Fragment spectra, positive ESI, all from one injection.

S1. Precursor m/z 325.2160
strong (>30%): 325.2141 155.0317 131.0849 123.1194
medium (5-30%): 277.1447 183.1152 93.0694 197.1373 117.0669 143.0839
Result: No confident match or formula. RT 408 s.

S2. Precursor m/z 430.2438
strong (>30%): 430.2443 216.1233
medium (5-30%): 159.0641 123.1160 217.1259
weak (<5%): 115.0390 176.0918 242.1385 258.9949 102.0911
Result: Ion C21H36NO8+, likely [M+H]+ of C21H35NO8; structure open. Class: Carboxylic acids and derivatives. RT 207 s.
Candidates for C21H35NO8 [M+H]+, with the chance of each: 54% COC(=O)CCC(=O)OCCN1C(C)(C)CC(OC(=O)CCC(=O)OC)CC1(C)C; 46% something else
Peak assignments: m/z 430.2443 C21H36NO8+ (precursor); m/z 216.1233 C10H18NO4+; m/z 176.0918 C7H14NO4+; m/z 123.1160 C9H15+; m/z 115.0390 C5H7O3+

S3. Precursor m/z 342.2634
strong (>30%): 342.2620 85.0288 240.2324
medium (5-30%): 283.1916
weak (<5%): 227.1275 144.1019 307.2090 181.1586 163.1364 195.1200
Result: Level 3: CAR 12:1 | C19H35NO4 | [M+H]+. RT 358 s.
Peak assignments: m/z 342.2620 C19H36NO4+ (precursor); m/z 240.2324 C15H30NO+ loss of C4H6O3; m/z 227.1275 C12H19O4+ loss of C7H17N; m/z 181.1586 C12H21O+ loss of C7H15NO3; m/z 144.1019 C7H14NO2+ loss of C12H22O2; m/z 85.0288 C4H5O2+

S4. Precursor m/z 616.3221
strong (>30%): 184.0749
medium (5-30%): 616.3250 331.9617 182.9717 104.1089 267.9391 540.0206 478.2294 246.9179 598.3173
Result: Unassigned. RT 288 s.

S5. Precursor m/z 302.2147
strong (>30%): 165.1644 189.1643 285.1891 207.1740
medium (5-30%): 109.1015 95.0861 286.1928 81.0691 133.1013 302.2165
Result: Composition C16H32NO2S+; not identified further. Class: Fatty Acyls. RT 375 s.
Peak assignments: m/z 302.2165 C16H32NO2S+ (precursor); m/z 285.1891 C16H29O2S+ loss of NH3; m/z 207.1740 C14H23O+ loss of C2H9NOS; m/z 189.1643 C14H21+ loss of C2H11NO2S; m/z 165.1644 C12H21+ loss of C4H11NO2S; m/z 133.1013 C10H13+ loss of C6H19NO2S; m/z 109.1015 C8H13+ loss of C8H19NO2S; m/z 95.0861 C7H11+; m/z 81.0691 C6H9+

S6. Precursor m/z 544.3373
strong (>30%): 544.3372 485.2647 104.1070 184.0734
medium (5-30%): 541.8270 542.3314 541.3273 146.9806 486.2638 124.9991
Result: Ion C26H52NNaO7P+, likely [M+Na]+ of C26H52NO7P; structure open. RT 489 s.
Peak assignments: m/z 544.3372 C26H52NNaO7P+ (precursor); m/z 485.2647 C23H43NaO7P+ loss of C3H9N; m/z 104.1070 C5H14NO+

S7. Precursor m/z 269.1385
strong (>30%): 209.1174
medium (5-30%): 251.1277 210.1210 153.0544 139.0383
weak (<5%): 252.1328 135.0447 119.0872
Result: Composition C14H21O5+; not identified further. RT 382 s.
Peak assignments: m/z 251.1277 C14H19O4+ loss of H2O; m/z 209.1174 C12H17O3+ loss of C2H4O2; m/z 153.0544 C8H9O3+ loss of C6H12O2; m/z 139.0383 C7H7O3+ loss of C7H14O2; m/z 135.0447 C8H7O2+ loss of C6H14O3

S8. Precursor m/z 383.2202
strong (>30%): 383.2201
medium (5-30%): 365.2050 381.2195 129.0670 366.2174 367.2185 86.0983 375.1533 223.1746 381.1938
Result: Not annotated. RT 400 s.

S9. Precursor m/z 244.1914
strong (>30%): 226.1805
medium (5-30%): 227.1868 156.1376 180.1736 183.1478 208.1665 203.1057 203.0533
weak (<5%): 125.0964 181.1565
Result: Composition C13H26NO3+; not identified further. RT 309 s.
Peak assignments: m/z 226.1805 C13H24NO2+ loss of H2O; m/z 156.1376 C9H18NO+ loss of C4H8O2; m/z 125.0964 C8H13O+ loss of C5H13NO2

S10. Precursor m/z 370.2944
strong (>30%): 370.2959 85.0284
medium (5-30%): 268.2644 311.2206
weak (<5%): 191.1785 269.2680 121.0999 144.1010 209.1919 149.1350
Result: [M+H]+ of CAR 14:1, C21H39NO4 (rule-based lipid annotation). RT 412 s.
Peak assignments: m/z 370.2959 C21H40NO4+ (precursor); m/z 268.2644 C17H34NO+ loss of C4H6O3; m/z 85.0284 C4H5O2+

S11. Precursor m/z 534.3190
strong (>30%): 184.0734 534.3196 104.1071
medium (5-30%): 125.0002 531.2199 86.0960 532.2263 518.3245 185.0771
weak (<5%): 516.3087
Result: Ion C26H49NO8P+, likely [M+H]+ of C26H48NO8P; structure open. Class: Glycerophospholipids. RT 384 s.
Candidates for C26H48NO8P [M+H]+, with the chance of each: 6% CCCc1oc(CCCCCCCCC(=O)OCC(O)COP(=O)([O-])OCC[N+](C)(C)C)c(C)c1C (in silico); 4% CCCc1oc(CCCCCCCCC(=O)OC(CO)COP(=O)([O-])OCC[N+](C)(C)C)c(C)c1C (in silico); 90% something else
Peak assignments: m/z 534.3196 C26H49NO8P+ (precursor); m/z 516.3087 C26H47NO7P+ loss of H2O; m/z 184.0734 C5H15NO4P+; m/z 125.0002 C2H6O4P+; m/z 104.1071 C5H14NO+; m/z 86.0960 C5H12N+

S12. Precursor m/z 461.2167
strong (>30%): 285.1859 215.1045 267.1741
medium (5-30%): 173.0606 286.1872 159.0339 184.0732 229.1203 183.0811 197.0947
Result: Composition C25H33O8+; not identified further. RT 355 s.
Peak assignments: m/z 285.1859 C19H25O2+ loss of C6H8O6; m/z 267.1741 C19H23O+ loss of C6H10O7; m/z 184.0732 C9H12O4+•; m/z 183.0811 C13H11O+; m/z 173.0606 C11H9O2+

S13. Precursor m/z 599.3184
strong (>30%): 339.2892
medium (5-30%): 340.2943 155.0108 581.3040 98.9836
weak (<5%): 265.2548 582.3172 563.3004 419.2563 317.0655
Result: Ion C27H52O12P+, likely [M+H]+ of C27H51O12P; structure open. Class: Glycerophospholipids. RT 480 s.
Peak assignments: m/z 419.2563 C21H40O6P+ loss of C6H12O6; m/z 339.2892 C21H39O3+; m/z 155.0108 C3H8O5P+; m/z 98.9836 H4O4P+

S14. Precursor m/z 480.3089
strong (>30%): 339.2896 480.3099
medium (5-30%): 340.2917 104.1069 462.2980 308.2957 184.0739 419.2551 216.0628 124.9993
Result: Composition C23H47NO7P+; not identified further. Class: Glycerophospholipids. RT 480 s.
Peak assignments: m/z 480.3099 C23H47NO7P+ (precursor); m/z 462.2980 C23H45NO6P+ loss of H2O; m/z 419.2551 C21H40O6P+ loss of C2H7NO; m/z 339.2896 C21H39O3+ loss of C2H8NO4P; m/z 308.2957 C20H38NO+ loss of C3H9O6P; m/z 216.0628 C5H15NO6P+; m/z 184.0739 C5H15NO4P+; m/z 124.9993 C2H6O4P+; m/z 104.1069 C5H14NO+

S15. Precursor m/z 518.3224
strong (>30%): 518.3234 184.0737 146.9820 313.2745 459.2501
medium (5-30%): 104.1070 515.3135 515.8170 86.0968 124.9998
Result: Composition C24H50NNaO7P+; not identified further. Class: Glycerophospholipids. RT 461 s.
Peak assignments: m/z 459.2501 C21H41NaO7P+ loss of C3H9N; m/z 313.2745 C19H37O3+; m/z 146.9820 C2H5NaO4P+; m/z 104.1070 C5H14NO+; m/z 86.0968 C5H12N+

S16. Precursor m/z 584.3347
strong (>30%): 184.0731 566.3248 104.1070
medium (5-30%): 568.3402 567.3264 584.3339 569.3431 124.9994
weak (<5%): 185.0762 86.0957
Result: Ion C30H51NO8P+, likely [M+H]+ of C30H50NO8P; structure open. Class: Glycerophospholipids. RT 400 s.
Peak assignments: m/z 584.3339 C30H51NO8P+ (precursor); m/z 566.3248 C30H49NO7P+ loss of H2O; m/z 184.0731 C5H15NO4P+; m/z 124.9994 C2H6O4P+; m/z 104.1070 C5H14NO+

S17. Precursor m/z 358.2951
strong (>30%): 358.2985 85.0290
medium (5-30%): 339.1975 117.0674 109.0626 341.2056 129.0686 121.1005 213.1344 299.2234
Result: Lipid: CAR 13:0 (C20H39NO4, [M+H]+). The spectrum gives chain length, not branching or attachment site. RT 405 s.
Peak assignments: m/z 358.2985 C20H40NO4+ (precursor); m/z 121.1005 C9H13+; m/z 85.0290 C4H5O2+

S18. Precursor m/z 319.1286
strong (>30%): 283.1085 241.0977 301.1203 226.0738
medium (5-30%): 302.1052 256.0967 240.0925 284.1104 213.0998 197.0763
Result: Ion C16H19N2O5+, likely [M+H]+ of C16H18N2O5; structure open. RT 211 s.
Candidates for C16H18N2O5 [M+H]+, with the chance of each: 19% C=CC1=C(C)C(=O)NC1(O)C=C1NC(=O)C(CCC(=O)O)=C1C; 8% C=CC1=C(C)C(=O)NC1=CC1(O)NC(=O)C(CCC(=O)O)=C1C; 6% C=CC1=C(C)C(O)(C=C2NC(=O)C(CCC(=O)O)=C2C)NC1=O; 67% something else
Peak assignments: m/z 283.1085 C16H15N2O3+ loss of 2 H2O; m/z 256.0967 C15H14NO3+ loss of CH5NO2; m/z 241.0977 C14H13N2O2+ loss of C2H6O3; m/z 226.0738 C13H10N2O2+•; m/z 213.0998 C10H15NO4+•

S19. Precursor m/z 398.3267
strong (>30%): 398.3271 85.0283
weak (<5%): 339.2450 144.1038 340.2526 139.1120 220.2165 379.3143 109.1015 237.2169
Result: Composition C23H44NO4+; not identified further. Class: Fatty Acyls. RT 459 s.
Peak assignments: m/z 398.3271 C23H44NO4+ (precursor); m/z 139.1120 C9H15O+; m/z 109.1015 C8H13+; m/z 85.0283 C4H5O2+

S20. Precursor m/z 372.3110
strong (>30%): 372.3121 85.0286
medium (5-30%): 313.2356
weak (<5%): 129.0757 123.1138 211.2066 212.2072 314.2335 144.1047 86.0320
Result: Composition C21H42NO4+; not identified further. Class: Fatty Acyls. RT 441 s.
Peak assignments: m/z 372.3121 C21H42NO4+ (precursor); m/z 314.2335 C17H32NO4+ loss of C4H10; m/z 211.2066 C14H27O+ loss of C7H15NO3; m/z 85.0286 C4H5O2+

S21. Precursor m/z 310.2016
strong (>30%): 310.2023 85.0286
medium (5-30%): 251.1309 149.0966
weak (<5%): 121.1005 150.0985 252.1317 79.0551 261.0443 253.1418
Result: Composition C17H28NO4+; not identified further. Class: Fatty Acyls. RT 271 s.
Peak assignments: m/z 310.2023 C17H28NO4+ (precursor); m/z 149.0966 C10H13O+ loss of C7H15NO3; m/z 121.1005 C9H13+ loss of C8H15NO4; m/z 85.0286 C4H5O2+; m/z 79.0551 C6H7+

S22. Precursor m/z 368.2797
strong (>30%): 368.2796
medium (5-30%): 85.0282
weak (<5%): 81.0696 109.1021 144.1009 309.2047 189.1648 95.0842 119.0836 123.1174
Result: acylcarnitine; CAR 14:2; C21H37NO4; [M+H]+. Double-bond position and branching are not determined. RT 387 s.
Peak assignments: m/z 368.2796 C21H38NO4+ (precursor); m/z 189.1648 C14H21+ loss of C7H17NO4; m/z 123.1174 C9H15+; m/z 109.1021 C8H13+; m/z 85.0282 C4H5O2+; m/z 81.0696 C6H9+

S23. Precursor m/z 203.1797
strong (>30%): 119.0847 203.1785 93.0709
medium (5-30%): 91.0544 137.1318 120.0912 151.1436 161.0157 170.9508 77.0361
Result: Composition C15H23+; not identified further. RT 413 s.
Peak assignments: m/z 203.1785 C15H23+ (precursor); m/z 137.1318 C10H17+ loss of C5H6; m/z 119.0847 C9H11+ loss of C6H12; m/z 93.0709 C7H9+ loss of C8H14; m/z 91.0544 C7H7+ loss of C8H16

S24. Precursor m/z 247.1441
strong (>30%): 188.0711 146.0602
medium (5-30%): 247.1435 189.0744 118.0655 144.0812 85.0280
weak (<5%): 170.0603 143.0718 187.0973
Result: Composition C14H19N2O2+; not identified further. Class: Carboxylic acids and derivatives. RT 140 s.
Peak assignments: m/z 247.1435 C14H19N2O2+ (precursor); m/z 188.0711 C11H10NO2+ loss of C3H9N; m/z 170.0603 C11H8NO+ loss of C3H11NO; m/z 146.0602 C9H8NO+ loss of C5H11NO; m/z 144.0812 C10H10N+ loss of C4H9NO2; m/z 118.0655 C8H8N+ loss of C6H11NO2; m/z 85.0280 C4H5O2+ loss of C10H14N2

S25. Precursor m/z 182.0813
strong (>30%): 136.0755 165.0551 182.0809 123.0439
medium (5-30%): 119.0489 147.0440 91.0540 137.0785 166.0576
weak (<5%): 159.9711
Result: Composition C9H12NO3+; not identified further. Class: Carboxylic acids and derivatives. RT 36 s.
Peak assignments: m/z 182.0809 C9H12NO3+ (precursor); m/z 165.0551 C9H9O3+ loss of NH3; m/z 147.0440 C9H7O2+ loss of H2O + NH3; m/z 136.0755 C8H10NO+ loss of CH2O2; m/z 123.0439 C7H7O2+ loss of C2H5NO; m/z 119.0489 C8H7O+ loss of CH5NO2; m/z 91.0540 C7H7+ loss of C2H5NO3

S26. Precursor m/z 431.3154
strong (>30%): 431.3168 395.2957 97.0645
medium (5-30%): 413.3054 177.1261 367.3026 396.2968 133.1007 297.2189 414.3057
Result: [M+H]+ of C27H42O4: CC(CCCC(C)C1CCC2C3C(O)CC4=CC(=O)CCC4(C)C3CCC12C)C(=O)O, or an isomer much like it. RT 468 s.
Candidates for C27H42O4 [M+H]+, with the chance of each: 47% CC(CCCC(C)C1CCC2C3C(O)CC4=CC(=O)CCC4(C)C3CCC12C)C(=O)O; 53% something else
Peak assignments: m/z 431.3168 C27H43O4+ (precursor); m/z 413.3054 C27H41O3+ loss of H2O; m/z 395.2957 C27H39O2+ loss of 2 H2O; m/z 133.1007 C10H13+; m/z 97.0645 C6H9O+

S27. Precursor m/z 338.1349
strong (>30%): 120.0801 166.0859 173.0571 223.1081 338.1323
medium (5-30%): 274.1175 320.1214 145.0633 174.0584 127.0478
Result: Ion C15H20N3O6+, likely [M+H]+ of C15H19N3O6; structure open. RT 139 s.
Candidates for C15H19N3O6 [M+H]+, with the chance of each: 61% Asp-Gly-Phe, NC(CC(=O)O)C(=O)NCC(=O)NC(Cc1ccccc1)C(=O)O; 39% something else
Peak assignments: m/z 338.1323 C15H20N3O6+ (precursor); m/z 223.1081 C11H15N2O3+ loss of C4H5NO3; m/z 166.0859 C9H12NO2+ loss of C6H8N2O4; m/z 145.0633 C8H7N3+•; m/z 120.0801 C8H10N+

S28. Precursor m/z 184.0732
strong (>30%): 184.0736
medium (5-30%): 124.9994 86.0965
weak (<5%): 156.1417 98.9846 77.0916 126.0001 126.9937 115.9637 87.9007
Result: Composition C5H15NO4P+; not identified further. May be an in-source fragment. RT 463 s.
Peak assignments: m/z 184.0736 C5H15NO4P+ (precursor); m/z 124.9994 C2H6O4P+ loss of C3H9N; m/z 98.9846 H4O4P+ loss of C5H11N; m/z 86.0965 C5H12N+ loss of H3PO4

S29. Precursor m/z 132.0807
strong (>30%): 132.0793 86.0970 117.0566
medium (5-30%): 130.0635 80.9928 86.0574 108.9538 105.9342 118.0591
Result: Unknown. RT 118 s.

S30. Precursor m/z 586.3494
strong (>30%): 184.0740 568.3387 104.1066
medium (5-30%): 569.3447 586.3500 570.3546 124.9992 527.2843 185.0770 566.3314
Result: Composition C28H54NNaO8P+; not identified further. Class: Glycerophospholipids. This ion alone may not settle the call. RT 406 s.
Peak assignments: m/z 586.3500 C28H54NNaO8P+ (precursor); m/z 568.3387 C28H52NNaO7P+ loss of H2O; m/z 104.1066 C5H14NO+

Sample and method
Sample origin: Homo sapiens
Acquired on: maXis 4G
Preparation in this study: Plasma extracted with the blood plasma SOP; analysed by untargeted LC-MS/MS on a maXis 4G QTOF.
Clinical group: healthy
Material: blood plasma
Study: Nobel twin study blood plasma
Keywords: blood, serum, twins, NAFLD, Cirrhosis
